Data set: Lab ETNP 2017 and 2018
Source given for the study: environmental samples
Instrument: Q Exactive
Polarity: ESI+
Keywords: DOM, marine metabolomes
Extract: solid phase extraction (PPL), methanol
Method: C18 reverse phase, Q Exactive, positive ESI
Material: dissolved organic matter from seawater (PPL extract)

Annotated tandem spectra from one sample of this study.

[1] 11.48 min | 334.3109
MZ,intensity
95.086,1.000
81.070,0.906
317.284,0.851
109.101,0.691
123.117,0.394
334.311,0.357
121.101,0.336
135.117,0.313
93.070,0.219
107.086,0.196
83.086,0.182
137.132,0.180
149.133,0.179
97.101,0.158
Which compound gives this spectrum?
Ion formula C22H40NO+; adduct and structure open.
Assigned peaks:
  81.070 C6H9+
  83.086 C6H11+
  93.070 C7H9+
  95.086 C7H11+
  97.101 C7H13+
  107.086 C8H11+
  109.101 C8H13+
  121.101 C9H13+
  123.117 C9H15+
  135.117 C10H15+
  137.132 C10H17+
  149.133 C11H17+
  317.284 C22H37O+
  334.311 C22H40NO+ precursor

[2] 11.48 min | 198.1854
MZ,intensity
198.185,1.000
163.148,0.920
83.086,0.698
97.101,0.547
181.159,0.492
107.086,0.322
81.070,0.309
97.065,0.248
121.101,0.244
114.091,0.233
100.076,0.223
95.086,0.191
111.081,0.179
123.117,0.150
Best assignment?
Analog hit: 3-hydroxylauric acid | CCCCCCCCCC(O)CC(=O)O | [M+H-H2O]+ | delta -0.9840 | +HN -O. That gives C12H24NO+. Suggests O replaced by NH (such as acid to amide).
Assigned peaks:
  81.070 C6H9+
  83.086 C6H11+
  95.086 C7H11+
  97.065 C6H9O+
  97.101 C7H13+
  100.076 C5H10NO+
  107.086 C8H11+
  111.081 C7H11O+
  114.091 C6H12NO+
  121.101 C9H13+
  123.117 C9H15+
  163.148 C12H19+
  181.159 C12H21O+
  198.185 C12H24NO+ precursor

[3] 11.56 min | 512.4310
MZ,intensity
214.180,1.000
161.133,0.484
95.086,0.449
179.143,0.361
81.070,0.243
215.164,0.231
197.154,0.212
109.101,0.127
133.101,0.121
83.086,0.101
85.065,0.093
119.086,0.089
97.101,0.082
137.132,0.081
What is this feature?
Ion formula C30H58NO5+; adduct and structure open.
Assigned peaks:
  81.070 C6H9+
  83.086 C6H11+
  85.065 C5H9O+
  95.086 C7H11+
  97.101 C7H13+
  109.101 C8H13+
  119.086 C9H11+
  133.101 C10H13+
  137.132 C10H17+
  161.133 C12H17+
  179.143 C12H19O+
  197.154 C12H21O2+
  214.180 C12H24NO2+
  215.164 C12H23O3+

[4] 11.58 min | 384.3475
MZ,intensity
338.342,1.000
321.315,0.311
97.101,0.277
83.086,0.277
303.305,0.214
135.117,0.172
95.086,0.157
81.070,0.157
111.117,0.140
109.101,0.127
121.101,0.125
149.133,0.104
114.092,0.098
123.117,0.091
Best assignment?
Ion C23H46NO3+, likely [M+H]+ of C23H45NO3; structure open.
Structure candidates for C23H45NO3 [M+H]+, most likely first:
  0.14 23-amino-23-oxotricosanoic acid, NC(=O)CCCCCCCCCCCCCCCCCCCCCC(=O)O
  0.86 not listed
Assigned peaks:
  81.070 C6H9+
  83.086 C6H11+
  95.086 C7H11+
  97.101 C7H13+
  109.101 C8H13+
  111.117 C8H15+
  114.092 C6H12NO+
  121.101 C9H13+
  123.117 C9H15+
  135.117 C10H15+
  149.133 C11H17+
  303.305 C22H39+
  321.315 C22H41O+
  338.342 C22H44NO+

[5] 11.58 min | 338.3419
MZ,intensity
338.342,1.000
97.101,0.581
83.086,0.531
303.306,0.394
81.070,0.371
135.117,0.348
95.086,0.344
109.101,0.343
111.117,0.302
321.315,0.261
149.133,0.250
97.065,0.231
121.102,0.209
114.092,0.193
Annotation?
Ion formula C22H44NO+; adduct and structure open. Likely class: Fatty Acyls. May be an in-source fragment of 4.
Assigned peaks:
  81.070 C6H9+
  83.086 C6H11+
  95.086 C7H11+
  97.065 C6H9O+
  97.101 C7H13+
  109.101 C8H13+
  111.117 C8H15+
  114.092 C6H12NO+
  121.102 C9H13+
  135.117 C10H15+
  149.133 C11H17+
  303.306 C22H39+
  321.315 C22H41O+
  338.342 C22H44NO+ precursor

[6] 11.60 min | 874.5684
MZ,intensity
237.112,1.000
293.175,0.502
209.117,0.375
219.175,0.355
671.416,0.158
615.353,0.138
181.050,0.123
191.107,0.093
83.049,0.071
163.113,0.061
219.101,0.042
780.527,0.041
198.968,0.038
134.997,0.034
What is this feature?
Not annotated.

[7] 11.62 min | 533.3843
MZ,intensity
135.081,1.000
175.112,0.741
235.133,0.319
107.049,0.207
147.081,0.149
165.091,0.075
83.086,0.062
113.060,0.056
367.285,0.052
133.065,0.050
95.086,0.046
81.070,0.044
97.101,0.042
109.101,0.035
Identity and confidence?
Best ion formula, uncertain: C32H53O6+.
Assigned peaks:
  81.070 C6H9+
  83.086 C6H11+
  95.086 C7H11+
  97.101 C7H13+
  107.049 C7H7O+
  113.060 C6H9O2+
  133.065 C9H9O+
  135.081 C9H11O+
  147.081 C10H11O+
  165.091 C10H13O2+
  175.112 C12H15O+
  235.133 C14H19O3+
  367.285 C22H39O4+

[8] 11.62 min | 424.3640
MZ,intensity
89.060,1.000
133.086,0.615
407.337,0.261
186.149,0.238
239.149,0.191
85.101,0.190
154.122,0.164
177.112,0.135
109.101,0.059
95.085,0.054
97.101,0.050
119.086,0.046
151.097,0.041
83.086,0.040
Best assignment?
Ion formula C22H50NO6+; adduct and structure open. Likely class: Organooxygen compounds.
Assigned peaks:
  85.101 C6H13+
  95.085 C7H11+
  97.101 C7H13+
  109.101 C8H13+
  119.086 C9H11+
  151.097 C6H15O4+
  154.122 C9H16NO+
  186.149 C10H20NO2+
  239.149 C10H23O6+
  407.337 C22H47O6+

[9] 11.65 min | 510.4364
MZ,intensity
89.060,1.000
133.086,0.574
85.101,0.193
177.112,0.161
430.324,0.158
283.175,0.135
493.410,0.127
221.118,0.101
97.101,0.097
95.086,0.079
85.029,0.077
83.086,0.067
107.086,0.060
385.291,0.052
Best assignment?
Ion C27H60NO7+, likely [M+NH4]+ of C27H56O7; structure open. Likely class: Organooxygen compounds.
Structure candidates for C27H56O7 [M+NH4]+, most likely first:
  0.50 CCCCCCCCCCCCCCCOCCOCCOCCOCCOCCOCCO
  0.50 not listed
Assigned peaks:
  83.086 C6H11+
  85.029 C4H5O2+
  85.101 C6H13+
  95.086 C7H11+
  97.101 C7H13+
  107.086 C8H11+
  283.175 C12H27O7+
  493.410 C27H57O7+

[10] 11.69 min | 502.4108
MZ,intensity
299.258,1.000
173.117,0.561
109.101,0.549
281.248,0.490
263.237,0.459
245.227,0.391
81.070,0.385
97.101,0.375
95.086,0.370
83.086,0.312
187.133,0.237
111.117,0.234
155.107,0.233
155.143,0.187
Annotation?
Ion formula C28H56NO6+; adduct and structure open.
Assigned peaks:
  81.070 C6H9+
  83.086 C6H11+
  95.086 C7H11+
  97.101 C7H13+
  109.101 C8H13+
  111.117 C8H15+
  155.107 C9H15O2+
  155.143 C10H19O+
  173.117 C9H17O3+
  187.133 C10H19O3+
  245.227 C18H29+
  263.237 C18H31O+
  281.248 C18H33O2+
  299.258 C18H35O3+

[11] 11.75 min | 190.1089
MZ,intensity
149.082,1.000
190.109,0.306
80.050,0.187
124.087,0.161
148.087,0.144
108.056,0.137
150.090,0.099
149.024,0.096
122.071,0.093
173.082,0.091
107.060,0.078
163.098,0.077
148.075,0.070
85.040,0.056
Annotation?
Ion formula C9H12N5+; adduct and structure open.
Assigned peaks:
  80.050 C5H6N+
  107.060 C6H7N2+
  108.056 C5H6N3+
  122.071 C6H8N3+
  124.087 C6H10N3+
  148.087 C8H10N3+
  149.082 C7H9N4+
  163.098 C8H11N4+
  173.082 C9H9N4+
  190.109 C9H12N5+ precursor

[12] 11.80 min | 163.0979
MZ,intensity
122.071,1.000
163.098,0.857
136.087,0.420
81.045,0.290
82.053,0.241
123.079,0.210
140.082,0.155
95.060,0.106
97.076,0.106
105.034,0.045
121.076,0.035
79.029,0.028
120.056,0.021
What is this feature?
Ion formula C8H11N4+; adduct and structure open.
Assigned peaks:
  81.045 C4H5N2+
  95.060 C5H7N2+
  97.076 C5H9N2+
  122.071 C6H8N3+
  123.079 C6H9N3+•
  136.087 C7H10N3+
  163.098 C8H11N4+ precursor

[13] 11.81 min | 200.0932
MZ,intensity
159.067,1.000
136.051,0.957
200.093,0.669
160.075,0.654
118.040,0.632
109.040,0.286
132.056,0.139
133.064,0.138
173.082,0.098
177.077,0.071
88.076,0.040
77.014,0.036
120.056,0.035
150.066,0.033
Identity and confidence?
Ion formula C10H10N5+; adduct and structure open.
Assigned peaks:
  118.040 C6H4N3+
  132.056 C7H6N3+
  133.064 C7H7N3+•
  159.067 C8H7N4+
  160.075 C8H8N4+•
  173.082 C9H9N4+
  200.093 C10H10N5+ precursor

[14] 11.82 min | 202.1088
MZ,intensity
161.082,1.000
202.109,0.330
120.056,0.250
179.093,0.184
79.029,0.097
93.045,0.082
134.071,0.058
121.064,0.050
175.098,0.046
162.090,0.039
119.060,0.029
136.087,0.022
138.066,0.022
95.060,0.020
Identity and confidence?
Ion formula C10H12N5+; adduct and structure open.
Assigned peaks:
  79.029 C4H3N2+
  93.045 C5H5N2+
  120.056 C6H6N3+
  134.071 C7H8N3+
  161.082 C8H9N4+
  175.098 C9H11N4+
  202.109 C10H12N5+ precursor

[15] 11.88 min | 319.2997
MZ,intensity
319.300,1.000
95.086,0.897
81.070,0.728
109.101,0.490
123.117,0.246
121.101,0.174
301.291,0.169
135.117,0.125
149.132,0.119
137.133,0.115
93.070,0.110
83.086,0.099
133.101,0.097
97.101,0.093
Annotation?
Ion formula C22H39O+; adduct and structure open. Likely class: Fatty Acyls.
Assigned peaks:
  81.070 C6H9+
  83.086 C6H11+
  93.070 C7H9+
  95.086 C7H11+
  97.101 C7H13+
  109.101 C8H13+
  121.101 C9H13+
  123.117 C9H15+
  133.101 C10H13+
  135.117 C10H15+
  137.133 C10H17+
  149.132 C11H17+
  319.300 C22H39O+ precursor

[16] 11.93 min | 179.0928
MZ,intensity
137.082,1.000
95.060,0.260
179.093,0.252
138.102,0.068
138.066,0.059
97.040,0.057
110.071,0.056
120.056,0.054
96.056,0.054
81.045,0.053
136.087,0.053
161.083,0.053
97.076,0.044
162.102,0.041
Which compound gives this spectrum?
Ion formula C8H11N4O+; adduct and structure open.
Assigned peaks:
  81.045 C4H5N2+
  95.060 C5H7N2+
  96.056 C4H6N3+
  97.040 C4H5N2O+
  97.076 C5H9N2+
  110.071 C5H8N3+
  120.056 C6H6N3+
  136.087 C7H10N3+
  137.082 C6H9N4+
  138.066 C6H8N3O+
  161.083 C8H9N4+
  179.093 C8H11N4O+ precursor

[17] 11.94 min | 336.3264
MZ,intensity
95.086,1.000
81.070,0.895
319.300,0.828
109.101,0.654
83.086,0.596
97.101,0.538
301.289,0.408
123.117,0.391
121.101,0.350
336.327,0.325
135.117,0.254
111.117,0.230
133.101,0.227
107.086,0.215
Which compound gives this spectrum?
Ion C22H42NO+, likely [M+H]+ of C22H41NO; structure open.
Assigned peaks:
  81.070 C6H9+
  83.086 C6H11+
  95.086 C7H11+
  97.101 C7H13+
  107.086 C8H11+
  109.101 C8H13+
  111.117 C8H15+
  121.101 C9H13+
  123.117 C9H15+
  133.101 C10H13+
  135.117 C10H15+
  301.289 C22H37+
  319.300 C22H39O+
  336.327 C22H42NO+ precursor

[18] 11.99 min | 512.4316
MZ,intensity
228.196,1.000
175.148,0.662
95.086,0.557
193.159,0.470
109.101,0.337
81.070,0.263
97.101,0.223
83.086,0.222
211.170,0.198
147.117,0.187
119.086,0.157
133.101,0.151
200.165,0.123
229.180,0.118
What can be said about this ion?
Best ion formula, uncertain: C30H58NO5+.
Assigned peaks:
  81.070 C6H9+
  83.086 C6H11+
  95.086 C7H11+
  97.101 C7H13+
  109.101 C8H13+
  119.086 C9H11+
  133.101 C10H13+
  147.117 C11H15+
  175.148 C13H19+
  193.159 C13H21O+
  200.165 C11H22NO2+
  211.170 C13H23O2+
  228.196 C13H26NO2+
  229.180 C13H25O3+

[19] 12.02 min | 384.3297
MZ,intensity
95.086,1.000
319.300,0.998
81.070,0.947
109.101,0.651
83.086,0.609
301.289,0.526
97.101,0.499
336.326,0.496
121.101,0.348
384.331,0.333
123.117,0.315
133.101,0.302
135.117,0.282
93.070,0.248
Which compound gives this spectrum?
Ion C23H46NOS+, likely [M+H]+ of C23H45NOS; structure open.
Assigned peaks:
  81.070 C6H9+
  83.086 C6H11+
  93.070 C7H9+
  95.086 C7H11+
  97.101 C7H13+
  109.101 C8H13+
  121.101 C9H13+
  123.117 C9H15+
  133.101 C10H13+
  135.117 C10H15+
  301.289 C22H37+
  319.300 C22H39O+
  336.326 C22H42NO+
  384.331 C23H46NOS+ precursor

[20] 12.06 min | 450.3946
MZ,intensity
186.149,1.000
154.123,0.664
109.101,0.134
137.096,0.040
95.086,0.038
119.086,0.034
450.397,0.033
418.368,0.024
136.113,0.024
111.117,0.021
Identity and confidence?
Ion formula C28H52NO3+; adduct and structure open. Likely class: Fatty Acyls.
Assigned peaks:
  109.101 C8H13+
  154.123 C9H16NO+
  186.149 C10H20NO2+
  450.397 C28H52NO3+ precursor

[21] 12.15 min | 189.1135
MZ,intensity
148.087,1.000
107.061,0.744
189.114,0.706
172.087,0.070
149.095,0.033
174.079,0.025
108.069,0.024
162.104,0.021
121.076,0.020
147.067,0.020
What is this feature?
Ion formula C10H13N4+; adduct and structure open.
Assigned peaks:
  107.061 C6H7N2+
  148.087 C8H10N3+
  172.087 C10H10N3+
  189.114 C10H13N4+ precursor

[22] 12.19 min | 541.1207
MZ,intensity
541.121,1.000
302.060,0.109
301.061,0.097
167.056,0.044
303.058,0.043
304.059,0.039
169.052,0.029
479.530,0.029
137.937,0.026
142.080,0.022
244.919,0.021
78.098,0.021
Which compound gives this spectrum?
Unknown.

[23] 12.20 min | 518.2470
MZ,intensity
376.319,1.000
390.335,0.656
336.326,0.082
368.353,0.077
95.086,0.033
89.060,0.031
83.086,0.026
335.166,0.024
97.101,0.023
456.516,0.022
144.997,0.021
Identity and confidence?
No annotation.

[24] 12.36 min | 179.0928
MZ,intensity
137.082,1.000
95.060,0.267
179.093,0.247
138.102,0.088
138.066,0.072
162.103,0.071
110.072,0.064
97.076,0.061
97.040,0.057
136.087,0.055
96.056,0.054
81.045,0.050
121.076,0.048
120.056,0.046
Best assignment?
Ion formula C8H11N4O+; adduct and structure open.
Assigned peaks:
  81.045 C4H5N2+
  95.060 C5H7N2+
  96.056 C4H6N3+
  97.040 C4H5N2O+
  97.076 C5H9N2+
  110.072 C5H8N3+
  120.056 C6H6N3+
  121.076 C7H9N2+
  136.087 C7H10N3+
  137.082 C6H9N4+
  138.066 C6H8N3O+
  179.093 C8H11N4O+ precursor

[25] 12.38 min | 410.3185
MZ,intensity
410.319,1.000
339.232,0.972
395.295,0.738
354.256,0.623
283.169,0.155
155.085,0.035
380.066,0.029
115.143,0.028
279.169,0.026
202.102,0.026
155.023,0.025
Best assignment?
No annotation.

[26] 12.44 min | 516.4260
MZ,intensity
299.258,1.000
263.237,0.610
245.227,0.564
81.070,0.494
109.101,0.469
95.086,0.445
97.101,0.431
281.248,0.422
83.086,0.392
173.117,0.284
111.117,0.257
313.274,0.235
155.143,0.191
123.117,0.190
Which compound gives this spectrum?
Ion C29H58NO6+, likely [M+NH4]+ of C29H54O6; structure open.
Assigned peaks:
  81.070 C6H9+
  83.086 C6H11+
  95.086 C7H11+
  97.101 C7H13+
  109.101 C8H13+
  111.117 C8H15+
  123.117 C9H15+
  155.143 C10H19O+
  173.117 C9H17O3+
  245.227 C18H29+
  263.237 C18H31O+
  281.248 C18H33O2+
  299.258 C18H35O3+
  313.274 C19H37O3+

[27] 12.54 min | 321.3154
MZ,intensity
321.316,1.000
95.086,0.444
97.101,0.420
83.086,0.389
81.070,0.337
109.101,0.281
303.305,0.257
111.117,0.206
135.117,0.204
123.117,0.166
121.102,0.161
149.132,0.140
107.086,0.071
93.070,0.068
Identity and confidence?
Ion formula C22H41O+; adduct and structure open. Likely class: Fatty Acyls. Possibly formed in the source.
Assigned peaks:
  81.070 C6H9+
  83.086 C6H11+
  93.070 C7H9+
  95.086 C7H11+
  97.101 C7H13+
  107.086 C8H11+
  109.101 C8H13+
  111.117 C8H15+
  121.102 C9H13+
  123.117 C9H15+
  135.117 C10H15+
  149.132 C11H17+
  303.305 C22H39+
  321.316 C22H41O+ precursor

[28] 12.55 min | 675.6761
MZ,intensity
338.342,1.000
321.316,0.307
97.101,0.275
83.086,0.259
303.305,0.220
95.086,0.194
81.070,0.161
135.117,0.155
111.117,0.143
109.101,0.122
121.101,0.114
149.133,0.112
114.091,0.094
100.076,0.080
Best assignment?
Ion formula C44H87N2O2+; adduct and structure open. Likely class: Fatty Acyls.
Assigned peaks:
  81.070 C6H9+
  83.086 C6H11+
  95.086 C7H11+
  97.101 C7H13+
  100.076 C5H10NO+
  109.101 C8H13+
  111.117 C8H15+
  114.091 C6H12NO+
  121.101 C9H13+
  135.117 C10H15+
  149.133 C11H17+
  303.305 C22H39+
  321.316 C22H41O+
  338.342 C22H44NO+

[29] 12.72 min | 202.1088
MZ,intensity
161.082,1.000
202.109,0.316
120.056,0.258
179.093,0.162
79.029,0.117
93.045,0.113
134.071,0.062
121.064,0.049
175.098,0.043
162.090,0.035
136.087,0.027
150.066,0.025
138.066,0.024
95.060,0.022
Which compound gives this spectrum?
Ion formula C10H12N5+; adduct and structure open.
Assigned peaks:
  79.029 C4H3N2+
  93.045 C5H5N2+
  120.056 C6H6N3+
  134.071 C7H8N3+
  161.082 C8H9N4+
  175.098 C9H11N4+
  202.109 C10H12N5+ precursor

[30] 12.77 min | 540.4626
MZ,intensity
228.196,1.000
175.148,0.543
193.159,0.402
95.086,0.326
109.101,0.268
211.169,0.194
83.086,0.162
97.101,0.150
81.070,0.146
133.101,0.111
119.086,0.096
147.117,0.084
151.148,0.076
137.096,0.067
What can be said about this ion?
Best ion formula, uncertain: C32H62NO5+.
Assigned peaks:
  81.070 C6H9+
  83.086 C6H11+
  95.086 C7H11+
  97.101 C7H13+
  109.101 C8H13+
  119.086 C9H11+
  133.101 C10H13+
  137.096 C9H13O+
  147.117 C11H15+
  151.148 C11H19+
  175.148 C13H19+
  193.159 C13H21O+
  211.169 C13H23O2+
  228.196 C13H26NO2+

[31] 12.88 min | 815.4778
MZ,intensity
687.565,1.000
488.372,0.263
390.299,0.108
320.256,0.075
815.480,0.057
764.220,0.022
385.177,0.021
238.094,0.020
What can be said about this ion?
No annotation.

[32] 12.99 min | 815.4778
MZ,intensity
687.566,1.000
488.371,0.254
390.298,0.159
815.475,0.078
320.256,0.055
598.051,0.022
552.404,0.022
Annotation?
Not annotated.

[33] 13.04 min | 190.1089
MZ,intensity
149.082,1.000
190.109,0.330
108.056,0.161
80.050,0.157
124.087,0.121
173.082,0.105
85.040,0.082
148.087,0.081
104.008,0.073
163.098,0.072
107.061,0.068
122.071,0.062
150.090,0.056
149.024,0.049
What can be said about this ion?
Ion formula C9H12N5+; adduct and structure open.
Assigned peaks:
  80.050 C5H6N+
  107.061 C6H7N2+
  108.056 C5H6N3+
  122.071 C6H8N3+
  124.087 C6H10N3+
  148.087 C8H10N3+
  149.082 C7H9N4+
  163.098 C8H11N4+
  173.082 C9H9N4+
  190.109 C9H12N5+ precursor

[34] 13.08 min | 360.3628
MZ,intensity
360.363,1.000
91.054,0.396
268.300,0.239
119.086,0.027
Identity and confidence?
[M]+ of C25H46N: Cetalkonium, CCCCCCCCCCCCCCCC[N+](C)(C)Cc1ccccc1, or an isomer much like it. Likely class: Benzene and substituted derivatives.
Structure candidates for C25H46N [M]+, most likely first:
  0.97 Cetalkonium, CCCCCCCCCCCCCCCC[N+](C)(C)Cc1ccccc1
  0.03 not listed
Assigned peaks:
  91.054 C7H7+
  119.086 C9H11+
  268.300 C18H38N+
  360.363 C25H46N+ precursor
